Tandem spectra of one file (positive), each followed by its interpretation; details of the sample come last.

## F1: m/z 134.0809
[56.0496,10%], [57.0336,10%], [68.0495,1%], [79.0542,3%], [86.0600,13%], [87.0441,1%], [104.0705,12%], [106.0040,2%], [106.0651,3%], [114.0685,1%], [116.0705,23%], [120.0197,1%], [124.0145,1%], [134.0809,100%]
Not annotated. RT 1.6 min.

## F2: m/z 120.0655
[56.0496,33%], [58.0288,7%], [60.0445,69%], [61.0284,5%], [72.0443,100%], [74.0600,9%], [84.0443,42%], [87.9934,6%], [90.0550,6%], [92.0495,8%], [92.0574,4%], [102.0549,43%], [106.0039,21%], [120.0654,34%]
Unassigned. RT 1.6 min.

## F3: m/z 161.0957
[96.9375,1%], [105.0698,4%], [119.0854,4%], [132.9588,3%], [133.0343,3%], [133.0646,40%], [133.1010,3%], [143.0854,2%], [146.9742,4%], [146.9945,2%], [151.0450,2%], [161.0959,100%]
Ion formula C11H13O+; adduct and structure open. Estimated probability 1.00. RT 1.6 min.
Assigned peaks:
- 105.0698 = C8H9+ (loss of C3H4O)
- 119.0854 = C9H11+ (loss of C2H2O)
- 133.0646 = C9H9O+ (loss of C2H4)
- 133.1010 = C10H13+ (loss of CO)
- 143.0854 = C11H11+ (loss of H2O)
- 161.0959 = C11H13O+ precursor

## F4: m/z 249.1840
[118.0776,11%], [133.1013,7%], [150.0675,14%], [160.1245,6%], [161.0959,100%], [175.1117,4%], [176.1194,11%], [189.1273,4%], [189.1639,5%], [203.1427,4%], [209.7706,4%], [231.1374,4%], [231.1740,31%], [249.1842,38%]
Best ion formula, uncertain: C16H25O2+. Estimated probability 0.86. RT 1.7 min.
Assigned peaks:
- 118.0776 = C9H10+•
- 133.1013 = C10H13+
- 150.0675 = C9H10O2+•
- 161.0959 = C11H13O+ (loss of C5H12O)
- 175.1117 = C12H15O+ (loss of C4H10O)
- 176.1194 = C12H16O+•
- 189.1273 = C13H17O+ (loss of C3H8O)
- 189.1639 = C14H21+ (loss of C2H4O2)
- 203.1427 = C14H19O+ (loss of C2H6O)
- 231.1740 = C16H23O+ (loss of H2O)
- 249.1842 = C16H25O2+ precursor

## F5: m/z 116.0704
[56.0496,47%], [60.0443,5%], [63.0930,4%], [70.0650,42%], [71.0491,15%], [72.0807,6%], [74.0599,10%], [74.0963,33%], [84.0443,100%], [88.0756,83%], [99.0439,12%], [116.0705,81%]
Ion C5H10NO2+, likely [M+H]+ of C5H9NO2; structure open. Estimated probability 0.91. RT 1.7 min.
Assigned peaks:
- 56.0496 = C3H6N+ (loss of C2H4O2)
- 60.0443 = C2H6NO+ (loss of C3H4O)
- 70.0650 = C4H8N+ (loss of CH2O2)
- 71.0491 = C4H7O+ (loss of CH3NO)
- 72.0807 = C4H10N+ (loss of CO2)
- 74.0599 = C3H8NO+ (loss of C2H2O)
- 84.0443 = C4H6NO+ (loss of CH4O)
- 88.0756 = C4H10NO+ (loss of CO)
- 99.0439 = C5H7O2+ (loss of NH3)
- 116.0705 = C5H10NO2+ precursor

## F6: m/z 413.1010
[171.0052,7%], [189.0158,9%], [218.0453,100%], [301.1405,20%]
Not annotated. RT 1.7 min.

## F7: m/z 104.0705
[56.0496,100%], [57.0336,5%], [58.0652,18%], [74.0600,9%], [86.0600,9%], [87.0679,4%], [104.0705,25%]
Ion formula C4H10NO2+; adduct and structure open. Estimated probability 1.00. RT 1.8 min.
Assigned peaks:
- 56.0496 = C3H6N+ (loss of CH4O2)
- 57.0336 = C3H5O+ (loss of CH5NO)
- 58.0652 = C3H8N+ (loss of CH2O2)
- 74.0600 = C3H8NO+ (loss of CH2O)
- 86.0600 = C4H8NO+ (loss of H2O)
- 104.0705 = C4H10NO2+ precursor

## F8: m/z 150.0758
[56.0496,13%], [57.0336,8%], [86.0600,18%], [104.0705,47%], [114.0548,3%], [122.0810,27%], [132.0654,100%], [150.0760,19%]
Ion C5H12NO4+, likely [M+H]+ of C5H11NO4; structure open. Estimated probability 0.98. RT 1.8 min.
Assigned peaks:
- 56.0496 = C3H6N+ (loss of C2H6O4)
- 57.0336 = C3H5O+ (loss of C2H7NO3)
- 86.0600 = C4H8NO+ (loss of CH2O2 + H2O)
- 104.0705 = C4H10NO2+ (loss of CH2O2)
- 122.0810 = C4H12NO3+ (loss of CO)
- 132.0654 = C5H10NO3+ (loss of H2O)
- 150.0760 = C5H12NO4+ precursor
Possible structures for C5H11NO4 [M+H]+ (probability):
- N-[1,3-dihydroxy-2-(hydroxymethyl)propan-2-yl]formamide, O=CNC(CO)(CO)CO (24%)
- N-(2,3,4-trihydroxybutyl)formamide, O=CNCC(O)C(O)CO (6%)
- something else (70%)

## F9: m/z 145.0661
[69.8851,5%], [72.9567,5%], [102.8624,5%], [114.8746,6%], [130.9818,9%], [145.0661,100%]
No confident match or formula. RT 1.8 min.

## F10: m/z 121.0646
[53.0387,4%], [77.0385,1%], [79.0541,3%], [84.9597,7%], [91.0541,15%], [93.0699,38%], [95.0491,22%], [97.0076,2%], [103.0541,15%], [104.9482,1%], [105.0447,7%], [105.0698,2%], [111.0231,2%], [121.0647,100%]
Ion formula C8H9O+; adduct and structure open. Estimated probability 1.00. RT 1.8 min.
Assigned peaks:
- 53.0387 = C4H5+ (loss of C4H4O)
- 79.0541 = C6H7+ (loss of C2H2O)
- 91.0541 = C7H7+ (loss of CH2O)
- 93.0699 = C7H9+ (loss of CO)
- 95.0491 = C6H7O+ (loss of C2H2)
- 103.0541 = C8H7+ (loss of H2O)
- 121.0647 = C8H9O+ precursor

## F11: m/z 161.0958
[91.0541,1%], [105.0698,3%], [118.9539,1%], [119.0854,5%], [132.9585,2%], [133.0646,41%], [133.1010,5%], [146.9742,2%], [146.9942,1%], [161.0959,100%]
Ion formula C11H13O+; adduct and structure open. Estimated probability 1.00. RT 1.8 min.
Assigned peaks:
- 105.0698 = C8H9+ (loss of C3H4O)
- 119.0854 = C9H11+ (loss of C2H2O)
- 133.0646 = C9H9O+ (loss of C2H4)
- 133.1010 = C10H13+ (loss of CO)
- 161.0959 = C11H13O+ precursor

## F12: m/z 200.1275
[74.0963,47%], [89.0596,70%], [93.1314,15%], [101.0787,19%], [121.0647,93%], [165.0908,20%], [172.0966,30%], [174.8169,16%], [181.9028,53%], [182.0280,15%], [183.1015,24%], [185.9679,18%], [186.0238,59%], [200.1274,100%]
Ion formula C10H18NO3+; adduct and structure open. Estimated probability 0.99. RT 1.9 min.
Assigned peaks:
- 89.0596 = C4H9O2+
- 121.0647 = C8H9O+ (loss of C2H9NO2)
- 165.0908 = C10H13O2+ (loss of H2O + NH3)
- 172.0966 = C8H14NO3+ (loss of C2H4)
- 183.1015 = C10H15O3+ (loss of NH3)
- 200.1274 = C10H18NO3+ precursor

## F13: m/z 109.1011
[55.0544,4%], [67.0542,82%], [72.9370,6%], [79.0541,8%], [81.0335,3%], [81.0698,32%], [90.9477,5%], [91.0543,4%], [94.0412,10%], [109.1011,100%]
Ion formula C8H13+; adduct and structure open. Estimated probability 1.00. RT 1.9 min.
Assigned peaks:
- 55.0544 = C4H7+ (loss of C4H6)
- 67.0542 = C5H7+ (loss of C3H6)
- 79.0541 = C6H7+ (loss of C2H6)
- 81.0698 = C6H9+ (loss of C2H4)
- 109.1011 = C8H13+ precursor

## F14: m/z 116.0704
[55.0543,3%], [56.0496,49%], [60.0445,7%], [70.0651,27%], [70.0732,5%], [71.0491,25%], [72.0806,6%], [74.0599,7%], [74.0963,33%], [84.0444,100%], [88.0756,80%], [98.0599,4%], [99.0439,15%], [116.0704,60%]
Ion formula C5H10NO2+; adduct and structure open. Estimated probability 1.00. RT 1.9 min.
Assigned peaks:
- 56.0496 = C3H6N+ (loss of C2H4O2)
- 60.0445 = C2H6NO+ (loss of C3H4O)
- 70.0651 = C4H8N+ (loss of CH2O2)
- 71.0491 = C4H7O+ (loss of CH3NO)
- 72.0806 = C4H10N+ (loss of CO2)
- 74.0599 = C3H8NO+ (loss of C2H2O)
- 84.0444 = C4H6NO+ (loss of CH4O)
- 88.0756 = C4H10NO+ (loss of CO)
- 98.0599 = C5H8NO+ (loss of H2O)
- 99.0439 = C5H7O2+ (loss of NH3)
- 116.0704 = C5H10NO2+ precursor

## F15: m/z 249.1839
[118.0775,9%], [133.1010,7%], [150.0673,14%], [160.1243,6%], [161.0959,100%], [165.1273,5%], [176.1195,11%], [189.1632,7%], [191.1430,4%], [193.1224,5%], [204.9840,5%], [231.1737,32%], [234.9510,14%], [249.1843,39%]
Best ion formula, uncertain: C16H25O2+. Estimated probability 0.86. RT 1.9 min.
Assigned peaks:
- 133.1010 = C10H13+
- 150.0673 = C9H10O2+•
- 161.0959 = C11H13O+ (loss of C5H12O)
- 165.1273 = C11H17O+ (loss of C5H8O)
- 176.1195 = C12H16O+•
- 189.1632 = C14H21+ (loss of C2H4O2)
- 191.1430 = C13H19O+ (loss of C3H6O)
- 193.1224 = C12H17O2+ (loss of C4H8)
- 231.1737 = C16H23O+ (loss of H2O)
- 249.1843 = C16H25O2+ precursor

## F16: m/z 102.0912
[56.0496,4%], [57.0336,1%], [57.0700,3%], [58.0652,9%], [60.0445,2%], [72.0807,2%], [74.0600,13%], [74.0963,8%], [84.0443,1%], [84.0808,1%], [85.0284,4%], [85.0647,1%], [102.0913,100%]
Ion formula C5H12NO+; adduct and structure open. Estimated probability 1.00. RT 1.9 min.
Assigned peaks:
- 56.0496 = C3H6N+ (loss of C2H6O)
- 57.0336 = C3H5O+ (loss of C2H7N)
- 57.0700 = C4H9+ (loss of CH3NO)
- 58.0652 = C3H8N+ (loss of C2H4O)
- 60.0445 = C2H6NO+ (loss of C3H6)
- 72.0807 = C4H10N+ (loss of CH2O)
- 74.0600 = C3H8NO+ (loss of C2H4)
- 74.0963 = C4H12N+ (loss of CO)
- 84.0808 = C5H10N+ (loss of H2O)
- 85.0647 = C5H9O+ (loss of NH3)
- 102.0913 = C5H12NO+ precursor

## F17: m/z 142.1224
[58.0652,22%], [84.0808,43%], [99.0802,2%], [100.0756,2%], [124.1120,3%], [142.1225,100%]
Ion formula C8H16NO+; adduct and structure open. Estimated probability 1.00. RT 1.9 min.
Assigned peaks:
- 58.0652 = C3H8N+ (loss of C5H8O)
- 84.0808 = C5H10N+ (loss of C3H6O)
- 99.0802 = C6H11O+ (loss of C2H5N)
- 100.0756 = C5H10NO+ (loss of C3H6)
- 124.1120 = C8H14N+ (loss of H2O)
- 142.1225 = C8H16NO+ precursor

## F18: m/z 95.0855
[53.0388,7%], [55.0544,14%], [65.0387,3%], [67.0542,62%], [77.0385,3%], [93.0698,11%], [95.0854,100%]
Ion formula C7H11+; adduct and structure open. Estimated probability 1.00. RT 1.9 min.
Assigned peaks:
- 53.0388 = C4H5+ (loss of C3H6)
- 55.0544 = C4H7+ (loss of C3H4)
- 65.0387 = C5H5+ (loss of C2H6)
- 67.0542 = C5H7+ (loss of C2H4)
- 95.0854 = C7H11+ precursor
Possible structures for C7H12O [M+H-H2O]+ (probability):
- 2E,4Z-Heptadien-1-ol, CCC=CC=CCO (11%)
- something else (89%)

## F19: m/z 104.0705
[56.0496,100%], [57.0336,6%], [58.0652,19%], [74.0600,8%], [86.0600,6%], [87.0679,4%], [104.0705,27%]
Ion formula C4H10NO2+; adduct and structure open. Estimated probability 1.00. RT 2.0 min.
Assigned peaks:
- 56.0496 = C3H6N+ (loss of CH4O2)
- 57.0336 = C3H5O+ (loss of CH5NO)
- 58.0652 = C3H8N+ (loss of CH2O2)
- 74.0600 = C3H8NO+ (loss of CH2O)
- 86.0600 = C4H8NO+ (loss of H2O)
- 104.0705 = C4H10NO2+ precursor

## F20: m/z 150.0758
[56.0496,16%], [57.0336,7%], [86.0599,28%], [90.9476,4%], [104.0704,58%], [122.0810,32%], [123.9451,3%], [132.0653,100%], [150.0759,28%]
Ion C5H12NO4+, likely [M+H]+ of C5H11NO4; structure open. Estimated probability 0.99. RT 2.0 min.
Assigned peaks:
- 56.0496 = C3H6N+ (loss of C2H6O4)
- 57.0336 = C3H5O+ (loss of C2H7NO3)
- 86.0599 = C4H8NO+ (loss of CH2O2 + H2O)
- 104.0704 = C4H10NO2+ (loss of CH2O2)
- 122.0810 = C4H12NO3+ (loss of CO)
- 132.0653 = C5H10NO3+ (loss of H2O)
- 150.0759 = C5H12NO4+ precursor
Possible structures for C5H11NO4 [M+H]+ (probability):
- N-[1,3-dihydroxy-2-(hydroxymethyl)propan-2-yl]formamide, O=CNC(CO)(CO)CO (24%)
- N-(2,3,4-trihydroxybutyl)formamide, O=CNCC(O)C(O)CO (6%)
- something else (70%)

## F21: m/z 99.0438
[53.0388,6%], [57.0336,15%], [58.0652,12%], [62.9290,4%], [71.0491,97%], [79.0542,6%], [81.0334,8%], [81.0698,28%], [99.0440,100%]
Ion formula C5H7O2+; adduct and structure open. Estimated probability 1.00. RT 2.0 min.
Assigned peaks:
- 53.0388 = C4H5+ (loss of CH2O2)
- 57.0336 = C3H5O+ (loss of C2H2O)
- 71.0491 = C4H7O+ (loss of CO)
- 81.0334 = C5H5O+ (loss of H2O)
- 99.0440 = C5H7O2+ precursor
Possible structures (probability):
- Levulinic acid, CC(=O)CCC(=O)O as [M+H-H2O]+ (30%)
- 2-methylbut-2-enedial, CC(C=O)=CC=O as [M+H]+ (5%)
- alpha-Angelica lactone, CC1=CCC(=O)O1 as [M+H]+ (3%)
- something else (62%)

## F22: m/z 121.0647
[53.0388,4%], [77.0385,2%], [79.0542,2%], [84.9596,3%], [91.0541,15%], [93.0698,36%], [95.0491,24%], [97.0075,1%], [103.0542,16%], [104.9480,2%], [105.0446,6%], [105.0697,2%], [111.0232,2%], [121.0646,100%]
Ion formula C8H9O+; adduct and structure open. Estimated probability 1.00. RT 2.0 min.
Assigned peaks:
- 53.0388 = C4H5+ (loss of C4H4O)
- 77.0385 = C6H5+ (loss of C2H4O)
- 79.0542 = C6H7+ (loss of C2H2O)
- 91.0541 = C7H7+ (loss of CH2O)
- 93.0698 = C7H9+ (loss of CO)
- 95.0491 = C6H7O+ (loss of C2H2)
- 103.0542 = C8H7+ (loss of H2O)
- 121.0646 = C8H9O+ precursor

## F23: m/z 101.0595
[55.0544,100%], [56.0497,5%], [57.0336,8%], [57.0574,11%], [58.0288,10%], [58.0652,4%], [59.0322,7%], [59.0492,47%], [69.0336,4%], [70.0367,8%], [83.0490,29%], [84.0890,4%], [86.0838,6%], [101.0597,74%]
Ion formula C5H9O2+; adduct and structure open. Possibly formed in the source. Estimated probability 1.00. RT 2.0 min.
Assigned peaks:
- 55.0544 = C4H7+ (loss of CH2O2)
- 57.0336 = C3H5O+ (loss of C2H4O)
- 59.0492 = C3H7O+ (loss of C2H2O)
- 83.0490 = C5H7O+ (loss of H2O)
- 101.0597 = C5H9O2+ precursor

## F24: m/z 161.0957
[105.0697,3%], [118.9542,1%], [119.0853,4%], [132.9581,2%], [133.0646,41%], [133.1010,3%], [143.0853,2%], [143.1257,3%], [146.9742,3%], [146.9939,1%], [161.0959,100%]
Ion formula C11H13O+; adduct and structure open. Estimated probability 1.00. RT 2.0 min.
Assigned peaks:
- 105.0697 = C8H9+ (loss of C3H4O)
- 119.0853 = C9H11+ (loss of C2H2O)
- 133.0646 = C9H9O+ (loss of C2H4)
- 133.1010 = C10H13+ (loss of CO)
- 161.0959 = C11H13O+ precursor

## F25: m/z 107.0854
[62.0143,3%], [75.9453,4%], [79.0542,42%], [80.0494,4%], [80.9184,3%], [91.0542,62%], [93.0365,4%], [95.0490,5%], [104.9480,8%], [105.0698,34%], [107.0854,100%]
Ion formula C8H11+; adduct and structure open. Estimated probability 1.00. RT 2.0 min.
Assigned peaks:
- 79.0542 = C6H7+ (loss of C2H4)
- 91.0542 = C7H7+ (loss of CH4)
- 107.0854 = C8H11+ precursor
Possible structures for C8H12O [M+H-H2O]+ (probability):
- 2,5-dimethylcyclohexa-2,4-dien-1-ol, CC1=CC=C(C)C(O)C1 (7%)
- 1,5-dimethylcyclohexa-2,4-dien-1-ol, CC1=CC=CC(C)(O)C1 (6%)
- 1,4-dimethylcyclohexa-2,4-dien-1-ol, CC1=CCC(C)(O)C=C1 (5%)
- something else (82%)

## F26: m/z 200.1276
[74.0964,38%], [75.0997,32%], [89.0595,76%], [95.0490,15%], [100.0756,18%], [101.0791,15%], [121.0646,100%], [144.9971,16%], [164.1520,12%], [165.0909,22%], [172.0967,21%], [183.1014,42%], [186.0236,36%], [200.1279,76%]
Ion formula C10H18NO3+; adduct and structure open. Estimated probability 0.99. RT 2.0 min.
Assigned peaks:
- 89.0595 = C4H9O2+
- 95.0490 = C6H7O+
- 121.0646 = C8H9O+ (loss of C2H9NO2)
- 165.0909 = C10H13O2+ (loss of H2O + NH3)
- 172.0967 = C8H14NO3+ (loss of C2H4)
- 183.1014 = C10H15O3+ (loss of NH3)
- 200.1279 = C10H18NO3+ precursor

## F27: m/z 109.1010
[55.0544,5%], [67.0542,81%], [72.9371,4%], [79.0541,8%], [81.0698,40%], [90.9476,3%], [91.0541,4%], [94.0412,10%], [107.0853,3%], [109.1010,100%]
Ion formula C8H13+; adduct and structure open. Estimated probability 1.00. RT 2.1 min.
Assigned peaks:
- 55.0544 = C4H7+ (loss of C4H6)
- 67.0542 = C5H7+ (loss of C3H6)
- 79.0541 = C6H7+ (loss of C2H6)
- 81.0698 = C6H9+ (loss of C2H4)
- 109.1010 = C8H13+ precursor

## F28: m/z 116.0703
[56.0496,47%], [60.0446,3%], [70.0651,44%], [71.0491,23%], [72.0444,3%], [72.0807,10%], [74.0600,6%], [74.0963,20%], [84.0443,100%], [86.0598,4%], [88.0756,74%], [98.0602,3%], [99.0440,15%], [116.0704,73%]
Ion C5H10NO2+, likely [M+H]+ of C5H9NO2; structure open. Estimated probability 0.91. RT 2.1 min.
Assigned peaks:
- 56.0496 = C3H6N+ (loss of C2H4O2)
- 70.0651 = C4H8N+ (loss of CH2O2)
- 71.0491 = C4H7O+ (loss of CH3NO)
- 72.0807 = C4H10N+ (loss of CO2)
- 74.0600 = C3H8NO+ (loss of C2H2O)
- 84.0443 = C4H6NO+ (loss of CH4O)
- 88.0756 = C4H10NO+ (loss of CO)
- 99.0440 = C5H7O2+ (loss of NH3)
- 116.0704 = C5H10NO2+ precursor

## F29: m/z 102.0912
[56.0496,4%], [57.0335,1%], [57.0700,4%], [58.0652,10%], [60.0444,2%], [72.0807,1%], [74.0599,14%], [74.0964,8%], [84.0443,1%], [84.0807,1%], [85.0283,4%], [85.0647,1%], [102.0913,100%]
Ion formula C5H12NO+; adduct and structure open. Estimated probability 1.00. RT 2.1 min.
Assigned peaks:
- 56.0496 = C3H6N+ (loss of C2H6O)
- 57.0700 = C4H9+ (loss of CH3NO)
- 58.0652 = C3H8N+ (loss of C2H4O)
- 60.0444 = C2H6NO+ (loss of C3H6)
- 72.0807 = C4H10N+ (loss of CH2O)
- 74.0599 = C3H8NO+ (loss of C2H4)
- 74.0964 = C4H12N+ (loss of CO)
- 84.0807 = C5H10N+ (loss of H2O)
- 85.0647 = C5H9O+ (loss of NH3)
- 102.0913 = C5H12NO+ precursor

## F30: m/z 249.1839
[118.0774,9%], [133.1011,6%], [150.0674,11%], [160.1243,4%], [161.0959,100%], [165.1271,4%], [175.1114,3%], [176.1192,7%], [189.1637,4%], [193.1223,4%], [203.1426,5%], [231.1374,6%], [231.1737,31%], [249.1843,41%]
Best ion formula, uncertain: C16H25O2+. Estimated probability 0.86. RT 2.1 min.
Assigned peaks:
- 133.1011 = C10H13+
- 150.0674 = C9H10O2+•
- 161.0959 = C11H13O+ (loss of C5H12O)
- 165.1271 = C11H17O+ (loss of C5H8O)
- 189.1637 = C14H21+ (loss of C2H4O2)
- 203.1426 = C14H19O+ (loss of C2H6O)
- 231.1737 = C16H23O+ (loss of H2O)
- 249.1843 = C16H25O2+ precursor

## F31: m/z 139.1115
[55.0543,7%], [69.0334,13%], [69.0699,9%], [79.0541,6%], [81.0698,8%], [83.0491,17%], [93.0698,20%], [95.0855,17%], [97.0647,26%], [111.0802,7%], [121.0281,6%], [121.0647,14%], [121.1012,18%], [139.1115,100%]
Ion formula C9H15O+; adduct and structure open. Estimated probability 1.00. RT 2.1 min.
Assigned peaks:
- 55.0543 = C4H7+ (loss of C5H8O)
- 69.0334 = C4H5O+ (loss of C5H10)
- 69.0699 = C5H9+ (loss of C4H6O)
- 79.0541 = C6H7+ (loss of C3H8O)
- 81.0698 = C6H9+ (loss of C3H6O)
- 83.0491 = C5H7O+ (loss of C4H8)
- 93.0698 = C7H9+ (loss of C2H6O)
- 95.0855 = C7H11+ (loss of C2H4O)
- 97.0647 = C6H9O+ (loss of C3H6)
- 111.0802 = C7H11O+ (loss of C2H4)
- 121.1012 = C9H13+ (loss of H2O)
- 139.1115 = C9H15O+ precursor

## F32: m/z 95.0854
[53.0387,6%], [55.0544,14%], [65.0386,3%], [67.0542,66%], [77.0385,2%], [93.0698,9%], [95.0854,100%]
Ion formula C7H11+; adduct and structure open. Estimated probability 1.00. RT 2.1 min.
Assigned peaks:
- 53.0387 = C4H5+ (loss of C3H6)
- 55.0544 = C4H7+ (loss of C3H4)
- 65.0386 = C5H5+ (loss of C2H6)
- 67.0542 = C5H7+ (loss of C2H4)
- 95.0854 = C7H11+ precursor

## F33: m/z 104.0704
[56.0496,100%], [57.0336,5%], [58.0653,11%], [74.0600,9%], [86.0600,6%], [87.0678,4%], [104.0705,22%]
Ion formula C4H10NO2+; adduct and structure open. Estimated probability 1.00. RT 2.1 min.
Assigned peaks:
- 56.0496 = C3H6N+ (loss of CH4O2)
- 57.0336 = C3H5O+ (loss of CH5NO)
- 58.0653 = C3H8N+ (loss of CH2O2)
- 74.0600 = C3H8NO+ (loss of CH2O)
- 86.0600 = C4H8NO+ (loss of H2O)
- 104.0705 = C4H10NO2+ precursor

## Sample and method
Mass spectrometer: Q Exactive HF
Setting: river, Luxembourg monitoring
Extract: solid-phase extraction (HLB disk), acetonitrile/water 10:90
Method: LC-HRMS Q Exactive HF, positive mode
Material: river surface water
Title: Occurrence and Distribution of Pharmaceuticals and their Transformation Products in Luxembourgish Surface
Tags: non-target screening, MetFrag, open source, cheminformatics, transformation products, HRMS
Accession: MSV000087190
